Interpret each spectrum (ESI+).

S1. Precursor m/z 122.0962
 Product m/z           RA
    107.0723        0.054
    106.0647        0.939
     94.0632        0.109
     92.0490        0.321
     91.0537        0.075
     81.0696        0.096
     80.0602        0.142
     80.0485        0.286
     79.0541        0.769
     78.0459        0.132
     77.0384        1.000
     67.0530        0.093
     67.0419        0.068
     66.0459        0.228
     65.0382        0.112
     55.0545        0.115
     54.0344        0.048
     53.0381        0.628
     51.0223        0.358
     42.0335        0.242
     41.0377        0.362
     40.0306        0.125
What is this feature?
Ion formula C8H12N+; adduct and structure open. Class: Pyridines and derivatives. Confidence 1.00. It comes off at 951 s.
Annotated peaks: 41.0377 = C3H5+ (C5H7N lost); 42.0335 = C2H4N+ (C6H8 lost); 51.0223 = C4H3+ (C4H9N lost); 53.0381 = C4H5+ (C4H7N lost); 54.0344 = C3H4N+ (C5H8 lost); 55.0545 = C4H7+ (C4H5N lost); 65.0382 = C5H5+ (C3H7N lost); 77.0384 = C6H5+ (C2H7N lost); 78.0459 = C6H6+•; 79.0541 = C6H7+ (C2H5N lost); 80.0485 = C5H6N+ (C3H6 lost); 81.0696 = C6H9+ (C2H3N lost); 91.0537 = C7H7+ (CH5N lost); 92.0490 = C6H6N+ (C2H6 lost); 106.0647 = C7H8N+ (CH4 lost)

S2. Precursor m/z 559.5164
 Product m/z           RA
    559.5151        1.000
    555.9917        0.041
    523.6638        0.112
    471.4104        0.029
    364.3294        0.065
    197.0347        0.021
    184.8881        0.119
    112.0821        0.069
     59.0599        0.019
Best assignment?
Not annotated. It comes off at 949 s.

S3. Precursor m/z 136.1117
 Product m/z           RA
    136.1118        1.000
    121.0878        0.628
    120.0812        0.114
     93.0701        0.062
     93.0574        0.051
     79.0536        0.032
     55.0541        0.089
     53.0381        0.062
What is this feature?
Ion formula C9H14N+; adduct and structure open. Confidence 1.00. It comes off at 958 s.
Annotated peaks: 53.0381 = C4H5+ (C5H9N lost); 55.0541 = C4H7+ (C5H7N lost); 79.0536 = C6H7+ (C3H7N lost); 93.0701 = C7H9+ (C2H5N lost); 120.0812 = C8H10N+ (CH4 lost); 121.0878 = C8H11N+•; 136.1118 = C9H14N+ precursor

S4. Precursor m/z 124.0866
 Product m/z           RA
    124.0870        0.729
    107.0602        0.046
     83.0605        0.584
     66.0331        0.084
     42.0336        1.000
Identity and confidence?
Ion formula C6H10N3+; adduct and structure open. Confidence 0.98. It comes off at 954 s.
Annotated peaks: 42.0336 = C2H4N+ (C4H6N2 lost); 66.0331 = C4H4N+ (C2H6N2 lost); 83.0605 = C4H7N2+ (C2H3N lost); 107.0602 = C6H7N2+ (NH3 lost); 124.0870 = C6H10N3+ precursor

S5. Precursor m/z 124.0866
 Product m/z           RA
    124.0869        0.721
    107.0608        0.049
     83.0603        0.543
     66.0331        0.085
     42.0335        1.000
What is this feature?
Ion formula C6H10N3+; adduct and structure open. Confidence 0.98. It comes off at 949 s.
Annotated peaks: 42.0335 = C2H4N+ (C4H6N2 lost); 66.0331 = C4H4N+ (C2H6N2 lost); 83.0603 = C4H7N2+ (C2H3N lost); 107.0608 = C6H7N2+ (NH3 lost); 124.0869 = C6H10N3+ precursor

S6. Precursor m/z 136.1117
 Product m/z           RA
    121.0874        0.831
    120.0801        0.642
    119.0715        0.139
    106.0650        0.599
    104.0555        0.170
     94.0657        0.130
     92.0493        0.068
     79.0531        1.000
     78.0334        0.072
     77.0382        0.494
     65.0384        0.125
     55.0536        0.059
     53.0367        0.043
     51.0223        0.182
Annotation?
Ion formula C9H14N+; adduct and structure open. Confidence 1.00. It comes off at 952 s.
Annotated peaks: 51.0223 = C4H3+ (C5H11N lost); 55.0536 = C4H7+ (C5H7N lost); 65.0384 = C5H5+ (C4H9N lost); 77.0382 = C6H5+ (C3H9N lost); 78.0334 = C5H4N+ (C4H10 lost); 79.0531 = C6H7+ (C3H7N lost); 92.0493 = C6H6N+ (C3H8 lost); 94.0657 = C6H8N+ (C3H6 lost); 106.0650 = C7H8N+ (C2H6 lost); 120.0801 = C8H10N+ (CH4 lost)

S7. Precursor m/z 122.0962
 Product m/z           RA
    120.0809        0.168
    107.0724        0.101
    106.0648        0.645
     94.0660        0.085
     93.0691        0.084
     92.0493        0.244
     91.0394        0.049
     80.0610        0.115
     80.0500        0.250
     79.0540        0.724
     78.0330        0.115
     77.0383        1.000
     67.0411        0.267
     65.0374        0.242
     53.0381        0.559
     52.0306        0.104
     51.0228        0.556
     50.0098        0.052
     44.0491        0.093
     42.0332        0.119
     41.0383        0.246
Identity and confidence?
Ion formula C8H12N+; adduct and structure open. Class: Pyridines and derivatives. Confidence 1.00. It comes off at 958 s.
Annotated peaks: 41.0383 = C3H5+ (C5H7N lost); 42.0332 = C2H4N+ (C6H8 lost); 44.0491 = C2H6N+ (C6H6 lost); 51.0228 = C4H3+ (C4H9N lost); 53.0381 = C4H5+ (C4H7N lost); 77.0383 = C6H5+ (C2H7N lost); 78.0330 = C5H4N+ (C3H8 lost); 79.0540 = C6H7+ (C2H5N lost); 80.0500 = C5H6N+ (C3H6 lost); 92.0493 = C6H6N+ (C2H6 lost); 93.0691 = C7H9+ (CH3N lost); 106.0648 = C7H8N+ (CH4 lost); 107.0724 = C7H9N+•

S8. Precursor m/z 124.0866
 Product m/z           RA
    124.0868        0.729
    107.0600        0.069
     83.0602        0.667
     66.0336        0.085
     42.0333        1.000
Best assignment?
Ion formula C6H10N3+; adduct and structure open. Confidence 0.98. It comes off at 951 s.
Annotated peaks: 42.0333 = C2H4N+ (C4H6N2 lost); 66.0336 = C4H4N+ (C2H6N2 lost); 83.0602 = C4H7N2+ (C2H3N lost); 107.0600 = C6H7N2+ (NH3 lost); 124.0868 = C6H10N3+ precursor

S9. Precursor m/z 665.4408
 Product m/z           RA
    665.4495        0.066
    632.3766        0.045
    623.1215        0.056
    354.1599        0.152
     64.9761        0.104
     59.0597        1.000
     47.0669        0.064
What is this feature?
Not annotated. It comes off at 953 s.

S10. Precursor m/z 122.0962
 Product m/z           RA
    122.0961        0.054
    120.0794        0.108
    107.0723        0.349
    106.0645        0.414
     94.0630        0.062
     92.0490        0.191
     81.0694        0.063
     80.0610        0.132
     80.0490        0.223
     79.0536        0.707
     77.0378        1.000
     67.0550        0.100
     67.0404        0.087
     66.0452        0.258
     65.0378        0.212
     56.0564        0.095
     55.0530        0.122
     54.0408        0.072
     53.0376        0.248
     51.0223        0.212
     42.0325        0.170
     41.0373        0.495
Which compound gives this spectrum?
C8H12N+; most likely C8H11N as [M+H]+. No structure assigned. Class: Pyridines and derivatives. Confidence 0.99. It comes off at 950 s.
Candidates for C8H11N [M+H]+, with the chance of each: 2,4,6-Trimethylpyridine, Cc1cc(C)nc(C)c1: 28%; 2,3,6-trimethylpyridine, Cc1ccc(C)c(C)n1: 6%; 2,3,5-Trimethylpyridine, Cc1cnc(C)c(C)c1: 4%; other: 62%
Annotated peaks: 51.0223 = C4H3+ (C4H9N lost); 53.0376 = C4H5+ (C4H7N lost); 65.0378 = C5H5+ (C3H7N lost); 67.0550 = C5H7+ (C3H5N lost); 77.0378 = C6H5+ (C2H7N lost); 79.0536 = C6H7+ (C2H5N lost); 80.0490 = C5H6N+ (C3H6 lost); 81.0694 = C6H9+ (C2H3N lost); 92.0490 = C6H6N+ (C2H6 lost); 106.0645 = C7H8N+ (CH4 lost); 107.0723 = C7H9N+•; 122.0961 = C8H12N+ precursor

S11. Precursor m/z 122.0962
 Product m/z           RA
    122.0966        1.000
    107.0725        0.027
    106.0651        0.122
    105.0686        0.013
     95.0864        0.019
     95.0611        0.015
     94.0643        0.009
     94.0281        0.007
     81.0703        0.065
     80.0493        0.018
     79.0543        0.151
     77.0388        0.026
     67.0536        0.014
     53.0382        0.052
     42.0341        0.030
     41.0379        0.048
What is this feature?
Ion formula C8H12N+; adduct and structure open. Class: Pyridines and derivatives. Confidence 1.00. It comes off at 957 s.
Annotated peaks: 41.0379 = C3H5+ (C5H7N lost); 42.0341 = C2H4N+ (C6H8 lost); 53.0382 = C4H5+ (C4H7N lost); 67.0536 = C5H7+ (C3H5N lost); 77.0388 = C6H5+ (C2H7N lost); 79.0543 = C6H7+ (C2H5N lost); 80.0493 = C5H6N+ (C3H6 lost); 81.0703 = C6H9+ (C2H3N lost); 94.0643 = C6H8N+ (C2H4 lost); 106.0651 = C7H8N+ (CH4 lost); 107.0725 = C7H9N+•; 122.0966 = C8H12N+ precursor

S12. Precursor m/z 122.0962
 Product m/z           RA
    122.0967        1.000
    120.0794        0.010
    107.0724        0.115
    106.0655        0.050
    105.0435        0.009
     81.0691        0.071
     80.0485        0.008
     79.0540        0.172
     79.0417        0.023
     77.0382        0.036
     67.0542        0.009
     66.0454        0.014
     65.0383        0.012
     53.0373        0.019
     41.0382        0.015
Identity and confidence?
Ion formula C8H12N+; adduct and structure open. Confidence 1.00. It comes off at 953 s.
Annotated peaks: 41.0382 = C3H5+ (C5H7N lost); 65.0383 = C5H5+ (C3H7N lost); 67.0542 = C5H7+ (C3H5N lost); 77.0382 = C6H5+ (C2H7N lost); 79.0417 = C5H5N+•; 79.0540 = C6H7+ (C2H5N lost); 80.0485 = C5H6N+ (C3H6 lost); 81.0691 = C6H9+ (C2H3N lost); 106.0655 = C7H8N+ (CH4 lost); 107.0724 = C7H9N+•; 122.0967 = C8H12N+ precursor

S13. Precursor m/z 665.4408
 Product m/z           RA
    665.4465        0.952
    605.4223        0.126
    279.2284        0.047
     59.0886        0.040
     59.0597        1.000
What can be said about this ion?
No annotation. It comes off at 952 s.

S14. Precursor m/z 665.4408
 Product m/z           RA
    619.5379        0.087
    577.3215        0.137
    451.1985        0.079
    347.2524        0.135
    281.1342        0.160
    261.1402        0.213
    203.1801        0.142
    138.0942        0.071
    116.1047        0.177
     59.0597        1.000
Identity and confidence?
Unassigned. It comes off at 953 s.

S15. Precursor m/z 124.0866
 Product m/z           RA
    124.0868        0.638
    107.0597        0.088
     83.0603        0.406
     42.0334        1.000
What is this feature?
Ion formula C6H10N3+; adduct and structure open. Confidence 1.00. It comes off at 958 s.
Annotated peaks: 42.0334 = C2H4N+ (C4H6N2 lost); 83.0603 = C4H7N2+ (C2H3N lost); 107.0597 = C6H7N2+ (NH3 lost); 124.0868 = C6H10N3+ precursor

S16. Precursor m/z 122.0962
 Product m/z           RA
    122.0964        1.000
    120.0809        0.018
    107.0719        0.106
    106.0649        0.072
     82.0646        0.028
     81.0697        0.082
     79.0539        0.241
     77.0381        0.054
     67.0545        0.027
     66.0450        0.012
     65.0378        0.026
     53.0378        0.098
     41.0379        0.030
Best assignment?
Ion formula C8H12N+; adduct and structure open. Confidence 1.00. It comes off at 947 s.
Annotated peaks: 41.0379 = C3H5+ (C5H7N lost); 53.0378 = C4H5+ (C4H7N lost); 65.0378 = C5H5+ (C3H7N lost); 67.0545 = C5H7+ (C3H5N lost); 77.0381 = C6H5+ (C2H7N lost); 79.0539 = C6H7+ (C2H5N lost); 81.0697 = C6H9+ (C2H3N lost); 82.0646 = C5H8N+ (C3H4 lost); 106.0649 = C7H8N+ (CH4 lost); 107.0719 = C7H9N+•; 122.0964 = C8H12N+ precursor

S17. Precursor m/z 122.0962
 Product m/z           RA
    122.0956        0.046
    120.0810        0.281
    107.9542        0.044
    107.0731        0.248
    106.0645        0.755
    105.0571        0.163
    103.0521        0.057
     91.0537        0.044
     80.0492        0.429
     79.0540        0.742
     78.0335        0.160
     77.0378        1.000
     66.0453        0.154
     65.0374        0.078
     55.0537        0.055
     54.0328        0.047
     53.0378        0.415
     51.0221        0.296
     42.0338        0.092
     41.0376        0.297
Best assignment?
C8H12N+; most likely C8H11N as [M+H]+. No structure assigned. Confidence 0.99. It comes off at 947 s.
Candidates for C8H11N [M+H]+, with the chance of each: 2,4,6-Trimethylpyridine, Cc1cc(C)nc(C)c1: 28%; 2,3,6-trimethylpyridine, Cc1ccc(C)c(C)n1: 6%; 2,3,5-Trimethylpyridine, Cc1cnc(C)c(C)c1: 4%; other: 62%
Annotated peaks: 41.0376 = C3H5+ (C5H7N lost); 42.0338 = C2H4N+ (C6H8 lost); 51.0221 = C4H3+ (C4H9N lost); 53.0378 = C4H5+ (C4H7N lost); 54.0328 = C3H4N+ (C5H8 lost); 55.0537 = C4H7+ (C4H5N lost); 77.0378 = C6H5+ (C2H7N lost); 78.0335 = C5H4N+ (C3H8 lost); 79.0540 = C6H7+ (C2H5N lost); 80.0492 = C5H6N+ (C3H6 lost); 91.0537 = C7H7+ (CH5N lost); 106.0645 = C7H8N+ (CH4 lost); 107.0731 = C7H9N+•; 122.0956 = C8H12N+ precursor

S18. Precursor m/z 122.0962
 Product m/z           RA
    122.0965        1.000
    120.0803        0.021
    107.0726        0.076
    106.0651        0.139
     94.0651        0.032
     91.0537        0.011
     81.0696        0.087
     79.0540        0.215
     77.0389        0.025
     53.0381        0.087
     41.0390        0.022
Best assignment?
Ion formula C8H12N+; adduct and structure open. Class: Pyridines and derivatives. Confidence 1.00. It comes off at 955 s.
Annotated peaks: 41.0390 = C3H5+ (C5H7N lost); 53.0381 = C4H5+ (C4H7N lost); 77.0389 = C6H5+ (C2H7N lost); 79.0540 = C6H7+ (C2H5N lost); 81.0696 = C6H9+ (C2H3N lost); 91.0537 = C7H7+ (CH5N lost); 94.0651 = C6H8N+ (C2H4 lost); 106.0651 = C7H8N+ (CH4 lost); 107.0726 = C7H9N+•; 122.0965 = C8H12N+ precursor

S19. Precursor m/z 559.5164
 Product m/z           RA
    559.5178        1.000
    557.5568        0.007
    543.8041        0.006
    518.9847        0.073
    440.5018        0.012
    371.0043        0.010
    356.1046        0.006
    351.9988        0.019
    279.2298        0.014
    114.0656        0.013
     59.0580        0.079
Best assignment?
Unknown. It comes off at 956 s.

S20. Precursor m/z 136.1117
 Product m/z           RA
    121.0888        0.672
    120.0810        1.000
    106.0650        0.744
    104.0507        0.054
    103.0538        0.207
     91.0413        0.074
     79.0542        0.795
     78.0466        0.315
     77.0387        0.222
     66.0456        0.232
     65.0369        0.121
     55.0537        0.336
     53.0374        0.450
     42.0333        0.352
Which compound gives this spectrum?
Ion formula C9H14N+; adduct and structure open. Confidence 1.00. It comes off at 956 s.
Annotated peaks: 42.0333 = C2H4N+ (C7H10 lost); 55.0537 = C4H7+ (C5H7N lost); 77.0387 = C6H5+ (C3H9N lost); 78.0466 = C6H6+•; 79.0542 = C6H7+ (C3H7N lost); 106.0650 = C7H8N+ (C2H6 lost); 120.0810 = C8H10N+ (CH4 lost); 121.0888 = C8H11N+•

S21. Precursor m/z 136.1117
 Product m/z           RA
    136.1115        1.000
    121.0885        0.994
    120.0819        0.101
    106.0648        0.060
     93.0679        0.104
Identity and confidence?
Ion formula C9H14N+; adduct and structure open. Confidence 1.00. It comes off at 954 s.
Annotated peaks: 106.0648 = C7H8N+ (C2H6 lost); 121.0885 = C8H11N+•; 136.1115 = C9H14N+ precursor

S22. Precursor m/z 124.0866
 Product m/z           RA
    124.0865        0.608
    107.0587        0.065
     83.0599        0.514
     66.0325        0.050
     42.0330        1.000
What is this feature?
Ion formula C6H10N3+; adduct and structure open. Confidence 1.00. It comes off at 950 s.
Annotated peaks: 42.0330 = C2H4N+ (C4H6N2 lost); 83.0599 = C4H7N2+ (C2H3N lost); 124.0865 = C6H10N3+ precursor

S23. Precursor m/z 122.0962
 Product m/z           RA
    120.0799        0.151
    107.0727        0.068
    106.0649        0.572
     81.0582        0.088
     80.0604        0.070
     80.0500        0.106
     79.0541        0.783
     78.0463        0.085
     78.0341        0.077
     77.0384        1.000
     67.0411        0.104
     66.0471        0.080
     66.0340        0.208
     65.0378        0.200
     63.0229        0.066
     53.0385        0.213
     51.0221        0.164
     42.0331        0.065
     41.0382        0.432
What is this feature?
C8H12N+; most likely C8H11N as [M+H]+. No structure assigned. Class: Pyridines and derivatives. Confidence 0.98. It comes off at 955 s.
Candidates for C8H11N [M+H]+, with the chance of each: 2,4,6-Trimethylpyridine, Cc1cc(C)nc(C)c1: 28%; 2,3,6-trimethylpyridine, Cc1ccc(C)c(C)n1: 6%; 2,3,5-Trimethylpyridine, Cc1cnc(C)c(C)c1: 4%; other: 62%
Annotated peaks: 41.0382 = C3H5+ (C5H7N lost); 42.0331 = C2H4N+ (C6H8 lost); 51.0221 = C4H3+ (C4H9N lost); 53.0385 = C4H5+ (C4H7N lost); 63.0229 = C5H3+ (C3H9N lost); 65.0378 = C5H5+ (C3H7N lost); 66.0340 = C4H4N+ (C4H8 lost); 77.0384 = C6H5+ (C2H7N lost); 78.0341 = C5H4N+ (C3H8 lost); 79.0541 = C6H7+ (C2H5N lost); 80.0500 = C5H6N+ (C3H6 lost); 106.0649 = C7H8N+ (CH4 lost)

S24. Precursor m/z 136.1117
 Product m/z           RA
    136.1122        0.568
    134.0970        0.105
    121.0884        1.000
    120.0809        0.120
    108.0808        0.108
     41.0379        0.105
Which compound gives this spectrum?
Ion formula C9H14N+; adduct and structure open. Confidence 1.00. It comes off at 955 s.
Annotated peaks: 41.0379 = C3H5+ (C6H9N lost); 108.0808 = C7H10N+ (C2H4 lost); 120.0809 = C8H10N+ (CH4 lost); 121.0884 = C8H11N+•; 136.1122 = C9H14N+ precursor

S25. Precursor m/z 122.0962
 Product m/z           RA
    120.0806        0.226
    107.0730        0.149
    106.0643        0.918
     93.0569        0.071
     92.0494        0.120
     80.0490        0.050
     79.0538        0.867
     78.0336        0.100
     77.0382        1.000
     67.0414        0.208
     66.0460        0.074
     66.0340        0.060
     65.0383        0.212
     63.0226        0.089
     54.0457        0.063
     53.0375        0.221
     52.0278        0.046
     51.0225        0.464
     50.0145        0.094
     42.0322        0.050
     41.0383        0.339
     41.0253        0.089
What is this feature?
C8H12N+; most likely C8H11N as [M+H]+. No structure assigned. Class: Pyridines and derivatives. Confidence 0.99. It comes off at 954 s.
Candidates for C8H11N [M+H]+, with the chance of each: 2,4,6-Trimethylpyridine, Cc1cc(C)nc(C)c1: 28%; 2,3,6-trimethylpyridine, Cc1ccc(C)c(C)n1: 6%; 2,3,5-Trimethylpyridine, Cc1cnc(C)c(C)c1: 4%; other: 62%
Annotated peaks: 41.0383 = C3H5+ (C5H7N lost); 51.0225 = C4H3+ (C4H9N lost); 63.0226 = C5H3+ (C3H9N lost); 65.0383 = C5H5+ (C3H7N lost); 66.0340 = C4H4N+ (C4H8 lost); 77.0382 = C6H5+ (C2H7N lost); 78.0336 = C5H4N+ (C3H8 lost); 79.0538 = C6H7+ (C2H5N lost); 80.0490 = C5H6N+ (C3H6 lost); 92.0494 = C6H6N+ (C2H6 lost); 106.0643 = C7H8N+ (CH4 lost); 107.0730 = C7H9N+•

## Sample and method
Species: Aspergillus section Flavi
MS platform: Agilent Quadrupole Time-of-Flight LC/MS
Preparation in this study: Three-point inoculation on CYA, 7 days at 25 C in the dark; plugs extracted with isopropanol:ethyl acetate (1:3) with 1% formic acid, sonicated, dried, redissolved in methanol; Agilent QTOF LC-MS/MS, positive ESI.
Sample: extract: isopropanol:ethyl acetate (1:3) with 1% formic acid; time: 7 days; medium: Czapek yeast agar (CYA); material: agar culture plugs
Title: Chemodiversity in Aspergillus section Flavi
